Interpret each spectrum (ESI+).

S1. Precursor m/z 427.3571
Large (over 30%): [205.1587 [C14H21O+] 427.3568 [C29H47O2+ precursor]]
Medium (5 to 30%): [95.0860 [C7H11+] 107.0858 [C8H11+] 119.0857 [C9H11+] 121.1018 [C9H13+] 135.1169 [C10H15+] 147.1171 [C11H15+] 149.1326 [C11H17+] 163.1479 [C12H19+] 177.1634 [C13H21+] 187.1479 [C14H19+] 189.1638 [C14H21+] 201.1634 [C15H21+] 207.1746 [C14H23O+] 409.3472 [C29H45O+ (H2O lost)]]
Small (up to 5%): [133.1014 [C10H13+] 219.1741 [C15H23O+]]
Call: Ion formula C29H47O2+; adduct and structure open. Likely class: Prenol lipids. (p = 1.00). tR 324 s.

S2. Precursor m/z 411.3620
Large (over 30%): [95.0861 [C7H11+] 175.1116 [C12H15O+] 393.3521 [C29H45+ (H2O lost)] 411.3615 [C29H47O+ precursor]]
Medium (5 to 30%): [69.0707 [C5H9+] 81.0707 [C6H9+] 83.0859 [C6H11+] 105.0703 [C8H9+] 107.0860 [C8H11+] 109.1013 [C8H13+] 131.0858 [C10H11+] 145.1012 [C11H13+] 147.1168 [C11H15+] 149.1320 [C11H17+] 157.1015 [C12H13+] 159.1169 [C12H15+] 171.1163 [C13H15+] 173.1324 [C13H17+]]
Call: Ion formula C29H47O+; adduct and structure open. Likely class: Steroids and steroid derivatives. (p = 1.00). tR 391 s.

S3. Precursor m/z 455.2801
Large (over 30%): [233.0809 [C13H13O4+] 251.0914 [C13H15O5+]]
Medium (5 to 30%): [95.0861 [C7H11+] 107.0861 [C8H11+] 109.1017 [C8H13+] 121.1015 [C9H13+] 149.1327 [C11H17+] 177.1640 [C13H21+] 191.0339 [C10H7O4+] 205.1951 [C15H25+]]
Small (up to 5%): [81.0706 135.1169 189.1639 191.0705 203.1794 [C15H23+] 215.0706 437.3420 455.2788 [C28H39O5+ precursor]]
Call: Ion formula C28H39O5+; adduct and structure open. Likely class: Prenol lipids. (p = 1.00). tR 361 s.
Possible structures for C28H38O5 [M+H]+ (probability): 0.08 CC1=CC2C(CCC3(C)Oc4c(c(O)c(C=O)c(O)c4C(=O)CC(C)C)CC3CC1)C2(C)C | 0.06 Euglobal IVa, CC1=CCCC2(C)Oc3c(C=O)c(O)c(C=O)c(O)c3C(CC(C)C)C2C2C(CC1)C2(C)C | 0.05 Macrocarpal C, C=C1CCC2C(C3C1CCC3(C)C(CC(C)C)c1c(O)c(C=O)c(O)c(C=O)c1O)C2(C)C | 0.04 C=C(C)C1C=C2C(C)CCC(Cc3c(O)c(C=O)c(O)c(C(=O)CC(C)C)c3O)C2(C)CC1 | 0.77 other

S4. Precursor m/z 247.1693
Large (over 30%): [119.0859 [C9H11+] 133.1013 [C10H13+] 145.1013 [C11H13+] 159.1169 [C12H15+ (C4H8O2 lost)] 177.0911 [C11H13O2+ (C5H10 lost)] 201.1639 [C15H21+ (CH2O2 lost)]]
Medium (5 to 30%): [93.0705 [C7H9+] 95.0862 [C7H11+] 105.0705 [C8H9+] 107.0860 [C8H11+] 121.1015 [C9H13+] 131.0859 [C10H11+] 147.1168 [C11H15+] 163.0756 [C10H11O2+ (C6H12 lost)] 173.1325 [C13H17+ (C3H6O2 lost)] 203.1798 [C15H23+ (CO2 lost)] 229.1588 [C16H21O+ (H2O lost)] 247.1691 [C16H23O2+ precursor]]
Call: Ion formula C16H23O2+; adduct and structure open. (p = 1.00). tR 328 s.

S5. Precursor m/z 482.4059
Large (over 30%): [89.0604 133.0862 283.1752 [C12H27O7+]]
Medium (5 to 30%): [177.1124 465.3788 [C25H53O7+ (NH3 lost)] 482.4048 [C25H56NO7+ precursor]]
Call: C25H56NO7+; most likely C25H52O7 as [M+NH4]+. No structure assigned. Likely class: Organooxygen compounds. (p = 0.92). tR 344 s.
Possible structures for C25H52O7 [M+NH4]+ (probability): 0.28 CCCCCCCCCCCCCOCCOCCOCCOCCOCCOCCO | 0.06 CCCCCCCCCCCC(C)OCCOCCOCCOCCOCCOCCO (in silico) | 0.66 other

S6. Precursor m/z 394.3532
Large (over 30%): [89.0604 133.0861 195.1228 [C8H19O5+]]
Medium (5 to 30%): [107.0707 [C4H11O3+] 151.0967 [C6H15O4+] 377.3259 [C21H45O5+ (NH3 lost)] 394.3557 [C21H48NO5+ precursor]]
Small (up to 5%): [57.0708 [C4H9+] 71.0863 95.0860 [C7H11+] 177.1120]
Call: C21H48NO5+; most likely C21H44O5 as [M+NH4]+. No structure assigned. Likely class: Organooxygen compounds. (p = 0.98). tR 344 s.
Possible structures for C21H44O5 [M+NH4]+ (probability): 0.09 2-[2-[2-(2-tridecoxyethoxy)ethoxy]ethoxy]ethanol, CCCCCCCCCCCCCOCCOCCOCCOCCO | 0.06 2-[2-[2-(2-tridecan-7-yloxyethoxy)ethoxy]ethoxy]ethanol, CCCCCCC(CCCCCC)OCCOCCOCCOCCO | 0.04 CCCCCCCCCCCC(C)OCCOCCOCCOCCO (in silico) | 0.81 other

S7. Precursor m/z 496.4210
Large (over 30%): [89.0606 133.0864 283.1758 [C12H27O7+]]
Medium (5 to 30%): [177.1127 479.3967 [C26H55O7+ (NH3 lost)] 496.4230 [C26H58NO7+ precursor]]
Small (up to 5%): [71.0863 195.1233 239.1499]
Call: C26H58NO7+; most likely C26H54O7 as [M+NH4]+. No structure assigned. (p = 0.92). tR 369 s.
Possible structures for C26H54O7 [M+NH4]+ (probability): 0.30 3,6,9,12,15,18-Hexaoxadotriacontan-1-ol, CCCCCCCCCCCCCCOCCOCCOCCOCCOCCOCCO | 0.07 CCCCCCCCCCCCC(C)OCCOCCOCCOCCOCCOCCO (in silico) | 0.63 other

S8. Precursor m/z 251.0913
Large (over 30%): [191.0336 [C10H7O4+ (C3H8O lost)] 195.0287 [C9H7O5+ (C4H8 lost)] 233.0806 [C13H13O4+ (H2O lost)] 251.0910 [C13H15O5+ precursor]]
Medium (5 to 30%): [59.0501 [C3H7O+] 135.0803 [C9H11O+] 137.0954 [C9H13O+] 163.0387 [C9H7O3+ (C4H8O2 lost)] 163.0750 [C10H11O2+ (C3H4O3 lost)] 191.0696 193.0133 [C9H5O5+ (C4H10 lost)] 205.0854 215.0701 [C13H11O3+ (2 H2O lost)]]
Small (up to 5%): [187.0748 [C12H11O2+ (CH2O2 + H2O lost)] 211.0232 231.0661]
Call: Ion formula C13H15O5+; adduct and structure open. (p = 0.99) May be an in-source fragment of S3. tR 362 s.

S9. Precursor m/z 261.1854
Large (over 30%): [215.1800 [C16H23+ (CH2O2 lost)]]
Medium (5 to 30%): [69.0708 [C5H9+] 95.0862 [C7H11+] 105.0708 [C8H9+] 107.0862 [C8H11+] 119.0859 [C9H11+] 145.1017 [C11H13+] 147.1173 [C11H15+] 159.1175 [C12H15+] 173.1326 [C13H17+ (C4H8O2 lost)] 261.1857 [C17H25O2+ precursor]]
Small (up to 5%): [93.0707 109.1016 [C8H13+] 121.1015 [C9H13+] 133.1019 135.1170 161.1330 [C12H17+] 217.1954 [C16H25+ (CO2 lost)]]
Call: Ion formula C17H25O2+; adduct and structure open. (p = 1.00). tR 330 s.

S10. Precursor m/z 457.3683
Large (over 30%): [95.0863 [C7H11+] 163.1484 [C12H19+] 411.3630 [C29H47O+ (CH2O2 lost)]]
Medium (5 to 30%): [81.0707 [C6H9+] 107.0860 [C8H11+] 109.1018 [C8H13+] 119.0859 [C9H11+] 121.1017 [C9H13+] 133.1014 [C10H13+] 135.1174 [C10H15+] 149.1329 [C11H17+] 175.1482 [C13H19+] 177.1645 [C13H21+] 189.1649 [C14H21+] 191.1797 [C14H23+] 203.1798 [C15H23+] 393.3524 [C29H45+ (CH2O2 + H2O lost)] 439.3576 [C30H47O2+ (H2O lost)]]
Call: C30H49O3+; most likely C30H48O3 as [M+H]+. No structure assigned. Likely class: Prenol lipids. (p = 0.96). tR 345 s.
Possible structures for C30H48O3 [M+H]+ (probability): 0.30 Oleanolic acid, CC1(C)CCC2(C(=O)O)CCC3(C)C(=CCC4C5(C)CCC(O)C(C)(C)C5CCC43C)C2C1 | 0.15 Ursolic acid, CC1CCC2(C(=O)O)CCC3(C)C(=CCC4C5(C)CCC(O)C(C)(C)C5CCC43C)C2C1C | 0.08 CC(C)=C1CCC2(C(=O)O)CCC3(C)C(CCC4C5(C)CCC(O)C(C)(C)C5CCC43C)C12 | 0.04 28-oxoallobetulin, CC1(C)CCC23CCC4(C)C(CCC5C6(C)CCC(O)C(C)(C)C6CCC54C)C2C1OC3=O | 0.03 Maprounic acid, CC1(C)CCC2(C(=O)O)CC=C3C(C)(CCC4C3(C)CCC3C(C)(C)C(O)CCC43C)C2C1 | 0.40 other

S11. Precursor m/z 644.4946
Large (over 30%): [89.0604 [C4H9O2+] 133.0860 [C6H13O3+] 459.2799 [C20H43O11+] 644.4942 [C32H70NO11+ precursor]]
Medium (5 to 30%): [87.0446 [C4H7O2+] 177.1125 [C8H17O4+]]
Small (up to 5%): [107.0708]
Call: C32H70NO11+; most likely C32H66O11 as [M+NH4]+. No structure assigned. Likely class: Organooxygen compounds. (p = 0.90). tR 325 s.
Possible structures for C32H66O11 [M+NH4]+ (probability): 0.37 CCCCCCCCCCCCOCCOCCOCCOCCOCCOCCOCCOCCOCCOCCO | 0.06 CC(C)CC(C)CC(CC(C)C)OCCOCCOCCOCCOCCOCCOCCOCCOCCOCCO | 0.04 CCCCCCCCCCC(C)OCCOCCOCCOCCOCCOCCOCCOCCOCCOCCO (in silico) | 0.53 other

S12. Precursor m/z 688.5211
Large (over 30%): [89.0604 [C4H9O2+] 133.0861 [C6H13O3+] 503.3064 [C22H47O12+] 688.5209 [C34H74NO12+ precursor]]
Medium (5 to 30%): [87.0447 [C4H7O2+] 177.1124 [C8H17O4+]]
Small (up to 5%): [131.0705]
Call: C34H74NO12+; most likely C34H70O12 as [M+NH4]+. No structure assigned. Likely class: Organooxygen compounds. (p = 0.89). tR 323 s.
Possible structures for C34H70O12 [M+NH4]+ (probability): 0.36 CCCCCCCCCCCCOCCOCCOCCOCCOCCOCCOCCOCCOCCOCCOCCO | 0.04 CCCCCCCCCCC(C)OCCOCCOCCOCCOCCOCCOCCOCCOCCOCCOCCO (in silico) | 0.60 other

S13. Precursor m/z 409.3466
Large (over 30%): [409.3475 [C29H45O+ precursor]]
Medium (5 to 30%): [81.0708 [C6H9+] 93.0709 [C7H9+] 95.0863 [C7H11+] 107.0863 [C8H11+] 109.1019 [C8H13+] 119.0861 [C9H11+] 121.1019 [C9H13+] 133.1019 [C10H13+] 135.1172 [C10H15+] 147.1173 [C11H15+] 149.1330 [C11H17+] 163.1486 [C12H19+] 187.1487 [C14H19+] 203.1798 [C15H23+] 215.1800 [C16H23+] 255.2111 [C19H27+] 269.2276 [C20H29+]]
Call: Ion formula C29H45O+; adduct and structure open. (p = 0.90). tR 329 s.

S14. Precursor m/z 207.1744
Large (over 30%): [133.1014 [C10H13+ (C4H10O lost)] 135.1170 [C10H15+ (C4H8O lost)] 189.1639 [C14H21+ (H2O lost)] 207.1745 [C14H23O+ precursor]]
Medium (5 to 30%): [81.0707 [C6H9+] 93.0705 [C7H9+] 95.0861 [C7H11+] 105.0704 [C8H9+] 107.0860 [C8H11+] 109.1016 [C8H13+ (C6H10O lost)] 119.0859 [C9H11+ (C5H12O lost)] 121.1014 [C9H13+ (C5H10O lost)] 123.1172 [C9H15+ (C5H8O lost)] 147.1169 [C11H15+ (C3H8O lost)] 149.1325 [C11H17+ (C3H6O lost)] 151.1118 [C10H15O+ (C4H8 lost)] 161.1327 [C12H17+ (C2H6O lost)] 163.1483 [C12H19+ (C2H4O lost)]]
Call: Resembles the [M+H-2H2O]+ spectrum of 12-Hydroxy lauric acid (O=C(O)CCCCCCCCCCCO, m/z 181.1587); the precursor differs by +C2H2. 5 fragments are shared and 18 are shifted. That gives C14H23O+. Likely change: C2H2 more (two carbons and a double bond). The link is tentative. tR 328 s.

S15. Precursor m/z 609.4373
Large (over 30%): [157.1011 [C12H13+] 393.3512 411.3629 [C29H47O+]]
Medium (5 to 30%): [69.0342 [C4H5O+] 81.0707 [C6H9+] 85.0290 [C4H5O2+] 95.0861 [C7H11+] 107.0860 [C8H11+] 109.1017 [C8H13+] 127.0393 [C6H7O3+] 133.1015 [C10H13+] 147.1170 [C11H15+] 159.1171 [C12H15+] 185.1325 [C14H17+] 191.0544 383.2738 383.3206 429.3728 [C29H49O2+]]
Call: C35H61O8+; most likely C35H60O8 as [M+H]+. No structure assigned. Likely class: Steroids and steroid derivatives. (p = 0.93). tR 390 s.

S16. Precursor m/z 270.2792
Large (over 30%): [158.1540 [C9H20NO+] 270.2789 [C17H36NO+ precursor]]
Medium (5 to 30%): [57.0708 [C4H9+] 71.0864 [C5H11+]]
Small (up to 5%): [66.9398 192.8302 222.2294]
Call: C17H36NO+; most likely C17H35NO as [M+H]+. No structure assigned. (p = 0.97). tR 359 s.
Possible structures for C17H35NO [M+H]+ (probability): 0.28 N,N-bis(2-ethylhexyl)formamide, CCCCC(CC)CN(C=O)CC(CC)CCCC | 0.06 N,N-dioctylformamide, CCCCCCCCN(C=O)CCCCCCCC | 0.04 N-octylnonanamide, CCCCCCCCNC(=O)CCCCCCCC | 0.62 other

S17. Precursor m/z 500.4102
Large (over 30%): [133.1015 [C10H13+] 147.1170 [C11H15+] 189.1637 [C14H21+] 201.1640 [C15H21+] 203.1797 [C15H23+] 207.1745 [C14H23O+] 247.1694 [C16H23O2+] 437.3419 [C30H45O2+ (C2H9NO lost)] 455.3522 [C30H47O3+ (C2H7N lost)]]
Medium (5 to 30%): [95.0863 [C7H11+] 107.0860 [C8H11+] 109.1018 [C8H13+] 119.0859 [C9H11+] 121.1015 [C9H13+] 135.1172 [C10H15+] 161.1326 [C12H17+] 175.1483 [C13H19+] 221.1900 [C15H25O+]]
Call: Ion formula C32H54NO3+; adduct and structure open. (p = 0.99). tR 328 s.

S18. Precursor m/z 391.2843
Large (over 30%): [57.0708 [C4H9+] 85.0656 [C5H9O+] 95.0861 [C7H11+] 107.0858 [C8H11+] 109.1016 [C8H13+] 121.1014 [C9H13+] 149.0235 [C8H5O3+] 213.1637 [C16H21+] 255.1744 271.2052 [C19H27O+] 273.1850 [C18H25O2+] 355.2631 [C24H35O2+ (2 H2O lost)] 373.2739 [C24H37O3+ (H2O lost)] 391.2840 [C24H39O4+ precursor]]
Medium (5 to 30%): [93.0703 [C7H9+] 119.0859 [C9H11+] 137.0960 [C9H13O+] 171.1168 [C13H15+]]
Call: Ion formula C24H39O4+; adduct and structure open. (p = 0.98). tR 327 s.

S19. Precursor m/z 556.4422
Large (over 30%): [89.0603 [C4H9O2+] 133.0860 [C6H13O3+] 371.2277 [C16H35O9+] 556.4415 [C28H62NO9+ precursor]]
Medium (5 to 30%): [87.0445 [C4H7O2+] 177.1123 [C8H17O4+] 539.4146 [C28H59O9+ (NH3 lost)]]
Small (up to 5%): [383.2926]
Call: C28H62NO9+; most likely C28H58O9 as [M+NH4]+. No structure assigned. Likely class: Organooxygen compounds. (p = 0.98). tR 326 s.
Possible structures for C28H58O9 [M+NH4]+ (probability): 0.54 Octaethylene glycol monododecyl ether, CCCCCCCCCCCCOCCOCCOCCOCCOCCOCCOCCOCCO | 0.46 other

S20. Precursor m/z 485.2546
Large (over 30%): [233.0814 [C13H13O4+] 251.0918 [C13H15O5+]]
Medium (5 to 30%): [121.1017 [C9H13+] 137.0961 [C9H13O+] 159.1174 [C12H15+] 167.0342 [C8H7O4+] 173.1338 [C13H17+] 191.0349 [C10H7O4+] 195.0288 [C9H7O5+] 199.1483 [C15H19+] 215.0714 [C13H11O3+] 217.1591 [C15H21O+] 383.1839 383.2374 383.2822 401.1955 [C23H29O6+ (C5H8O lost)] 485.2537 [C28H37O7+ precursor]]
Small (up to 5%): [157.1019 [C12H13+]]
Call: Ion formula C28H37O7+; adduct and structure open. (p = 0.99). tR 352 s.

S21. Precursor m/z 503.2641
Large (over 30%): [233.0808 [C13H13O4+] 251.0915 [C13H15O5+]]
Medium (5 to 30%): [105.0700 [C8H9+] 167.0340 [C8H7O4+] 191.0340 [C10H7O4+] 217.1589 [C15H21O+]]
Small (up to 5%): [107.0861 121.1011 131.0855 145.1012 157.1012 [C12H13+] 159.1165 [C12H15+] 175.1115 187.0759 191.0704 [C11H11O3+] 195.0292 [C9H7O5+] 201.1641 [C15H21+] 383.2662]
Call: Ion formula C28H39O8+; adduct and structure open. (p = 0.99). tR 327 s.

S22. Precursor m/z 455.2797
Large (over 30%): [233.0809 [C13H13O4+] 251.0914 [C13H15O5+]]
Medium (5 to 30%): [149.1323 [C11H17+] 191.0339 [C10H7O4+] 205.1952 [C15H25+] 455.2790 [C28H39O5+ precursor]]
Small (up to 5%): [95.0860 195.0286]
Call: Ion formula C28H39O5+; adduct and structure open. Likely class: Prenol lipids. (p = 1.00). tR 387 s.

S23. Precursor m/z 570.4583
Large (over 30%): [89.0604 [C4H9O2+] 133.0860 [C6H13O3+] 371.2275 [C16H35O9+]]
Medium (5 to 30%): [177.1121 [C8H17O4+] 383.2430 383.2862 570.4600 [C29H64NO9+ precursor]]
Call: C29H64NO9+; most likely C29H60O9 as [M+NH4]+. No structure assigned. Likely class: Organooxygen compounds. (p = 0.94). tR 359 s.
Possible structures for C29H60O9 [M+NH4]+ (probability): 0.26 CCCCCCCCCCCC(C)OCCOCCOCCOCCOCCOCCOCCOCCO | 0.14 CCCCCCCCCCCCCOCCOCCOCCOCCOCCOCCOCCOCCO | 0.04 CCCCCCCCCCC(CC)OCCOCCOCCOCCOCCOCCOCCOCCO (in silico) | 0.03 CCCCCCC(CCCCCC)OCCOCCOCCOCCOCCOCCOCCOCCO (in silico) | 0.53 other

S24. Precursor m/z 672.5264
Large (over 30%): [89.0604 [C4H9O2+] 133.0861 [C6H13O3+] 459.2803 [C20H43O11+] 672.5267 [C34H74NO11+ precursor]]
Medium (5 to 30%): [87.0447 [C4H7O2+] 177.1120 [C8H17O4+]]
Call: C34H74NO11+; most likely C34H70O11 as [M+NH4]+. No structure assigned. Likely class: Organooxygen compounds. (p = 0.92). tR 365 s.
Possible structures for C34H70O11 [M+NH4]+ (probability): 0.28 CCCCCCCCCCCCCCOCCOCCOCCOCCOCCOCCOCCOCCOCCOCCO | 0.05 CCCCCCCCCCCCC(C)OCCOCCOCCOCCOCCOCCOCCOCCOCCOCCO (in silico) | 0.67 other

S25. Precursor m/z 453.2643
Large (over 30%): [233.0812 [C13H13O4+] 251.0917 [C13H15O5+] 453.2640 [C28H37O5+ precursor]]
Medium (5 to 30%): [89.0604 119.0859 [C9H11+] 131.0860 [C10H11+] 147.1171 [C11H15+] 159.1178 [C12H15+] 173.1328 [C13H17+] 191.0347 [C10H7O4+] 195.0288 [C9H7O5+] 203.1797 [C15H23+] 215.0699 [C13H11O3+] 215.1802 [C16H23+] 239.1489 240.1528 369.2061 [C23H29O4+ (C5H8O lost)]]
Small (up to 5%): [95.0860 [C7H11+]]
Call: Ion formula C28H37O5+; adduct and structure open. (p = 0.95). tR 385 s.

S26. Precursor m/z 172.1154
Large (over 30%): [57.0708 [C4H9+] 59.9911 [CH2NS+]]
Medium (5 to 30%): [94.0327 116.0530 [C5H10NS+ (C4H8 lost)] 148.9770 172.1144 [C9H18NS+ precursor]]
Call: C9H18NS+; most likely C9H17NS as [M+H]+. No structure assigned. Likely class: Isothiocyanates. (p = 0.96). tR 345 s.
Possible structures for C9H17NS [M+H]+ (probability): 0.11 2-isothiocyanato-2,4,4-trimethylpentane, CC(C)(C)CC(C)(C)N=C=S | 0.05 CC(C)CCCCCN=C=S (in silico) | 0.05 1-isothiocyanato-2,4,4-trimethylpentane, CC(CN=C=S)CC(C)(C)C | 0.79 other

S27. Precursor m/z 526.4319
Large (over 30%): [89.0605 133.0862 327.2016 [C14H31O8+]]
Medium (5 to 30%): [177.1124 509.4061 [C27H57O8+ (NH3 lost)] 526.4318 [C27H60NO8+ precursor]]
Small (up to 5%): [57.0709 107.0708]
Call: C27H60NO8+; most likely C27H56O8 as [M+NH4]+. No structure assigned. (p = 0.98). tR 355 s.
Possible structures for C27H56O8 [M+NH4]+ (probability): 0.19 CCCCCCCCCCCCCOCCOCCOCCOCCOCCOCCOCCO | 0.10 CCCCCCCCCCCC(C)OCCOCCOCCOCCOCCOCCOCCO (in silico) | 0.71 other

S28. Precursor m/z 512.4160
Large (over 30%): [89.0604 [C4H9O2+] 133.0860 [C6H13O3+] 327.2011 [C14H31O8+]]
Medium (5 to 30%): [177.1123 [C8H17O4+] 495.3884 [C26H55O8+ (NH3 lost)] 512.4162 [C26H58NO8+ precursor]]
Small (up to 5%): [87.0445 283.1751]
Call: C26H58NO8+; most likely C26H54O8 as [M+NH4]+. No structure assigned. (p = 0.96). tR 326 s.
Possible structures for C26H54O8 [M+NH4]+ (probability): 0.30 Dodecylheptaglycol, CCCCCCCCCCCCOCCOCCOCCOCCOCCOCCOCCO | 0.05 CCCCCCCCCCC(C)OCCOCCOCCOCCOCCOCCOCCO (in silico) | 0.65 other

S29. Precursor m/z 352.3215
Large (over 30%): [67.0551 [C5H7+] 81.0706 [C6H9+] 95.0861 [C7H11+] 109.1016 [C8H13+] 335.2945 [C22H39O2+ (NH3 lost)] 352.3210 [C22H42NO2+ precursor]]
Medium (5 to 30%): [55.0551 [C4H7+] 57.0708 [C4H9+] 69.0708 [C5H9+] 71.0863 [C5H11+] 83.0862 [C6H11+] 93.0704 [C7H9+] 97.1017 [C7H13+] 107.0859 [C8H11+] 123.1170 [C9H15+] 135.1170 [C10H15+] 137.1324 [C10H17+] 317.2837 [C22H37O+ (H2O + NH3 lost)]]
Call: Ion formula C22H42NO2+; adduct and structure open. Likely class: Fatty Acyls. (p = 1.00). tR 342 s.

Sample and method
Species: Eucalyptus camaldulensis
Instrument: Q Exactive
Study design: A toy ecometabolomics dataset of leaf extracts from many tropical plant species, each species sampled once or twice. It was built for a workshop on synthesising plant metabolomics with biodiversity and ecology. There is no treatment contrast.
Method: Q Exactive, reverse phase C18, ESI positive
Extract: ethyl acetate (100%)
Material: leaves
Study: sdiv ecometabolomics toydataset
